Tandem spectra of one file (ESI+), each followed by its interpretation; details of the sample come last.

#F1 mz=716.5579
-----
184.0733|100
339.2832|14
575.5095|13
59.0171|9
113.1359|8
416.9931|8
213.0809|8
573.4886|7 (C37H65O4+)
121.1032|7
308.3098|7
207.0708|7
161.0945|6
459.3795|6
416.8754|6
306.2814|6
361.1422|6
280.2886|6
329.0922|6
365.9292|6
446.7578|6
124.9995|6 (C2H6O4P+)
127.1467|6
-----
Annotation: Level 3: PC O-32:2 | C40H78NO7P | [M+H]+. Sum composition; the individual chains are not resolved. Eluted at 9.4 min.

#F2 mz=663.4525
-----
495.2641|100 (C30H40O4P+)
551.3275|54 (C34H48O4P+)
496.2671|31
607.3886|27 (C38H56O4P+)
552.3307|23
439.2026|22 (C26H32O4P+)
608.3921|21
663.4456|9 (C42H64O4P+ (precursor))
440.2053|7
553.3406|7 (C34H50O4P+)
383.1409|6 (C22H24O4P+)
497.2702|6
216.9222|4
609.3975|3
363.1626|3
377.2324|2
135.0014|2
147.1175|2
345.0319|2
277.2876|2
429.8814|2
607.1924|2
-----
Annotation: Neutral formula C42H63O4P ([M+H]+); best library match Tris(2,4-di-tert-butylphenyl)phosphate, SMILES CC(C)(C)c1ccc(OP(=O)(Oc2ccc(C(C)(C)C)cc2C(C)(C)C)Oc2ccc(C(C)(C)C)cc2C(C)(C)C)c(C(C)(C)C)c1. Eluted at 12.7 min.

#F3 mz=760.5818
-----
184.0736|100
760.5854|61 (C42H83NO8P+ (precursor))
430.9118|33
226.9493|30
184.1007|28
422.8732|27
420.8832|26
756.5493|23
198.1523|20
219.9191|19
758.5690|19
407.3033|18 (C24H41NO4+•)
186.0800|18
116.9264|18
296.9463|18
101.0706|17
359.1952|17
100.1136|17
185.1050|16
270.9785|16
468.9684|16
581.0058|16
-----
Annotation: [M+H]+ of PC 34:1, C42H82NO8P (rule-based lipid annotation). Eluted at 12.9 min.

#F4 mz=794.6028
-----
184.0733|100
735.5244|30
794.6113|24 (C46H85NO7P+ (precursor))
605.5464|20 (C39H73O4+)
606.5567|18
459.2448|17
433.2193|16
587.5438|16
610.5341|16
201.0087|15
265.2566|15
733.5119|14
195.0034|14
134.0316|14
339.2987|14
233.0301|13
407.3239|13
792.5778|13
86.0965|12 (C5H12N+)
524.3469|12 (C29H51NO5P+)
653.5428|12
737.5546|12
-----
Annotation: ether phosphatidylcholine; PC O-38:5; C46H84NO7P; [M+H]+. Eluted at 10.2 min.

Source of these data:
Organism or sample type: Homo sapiens
Instrument: maXis
Preparation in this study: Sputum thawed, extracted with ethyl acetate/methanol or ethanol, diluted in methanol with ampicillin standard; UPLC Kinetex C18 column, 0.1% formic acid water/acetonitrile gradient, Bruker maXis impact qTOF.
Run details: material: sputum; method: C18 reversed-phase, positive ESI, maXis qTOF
Project: Cross Sectional CF Sputum Samples
Accession: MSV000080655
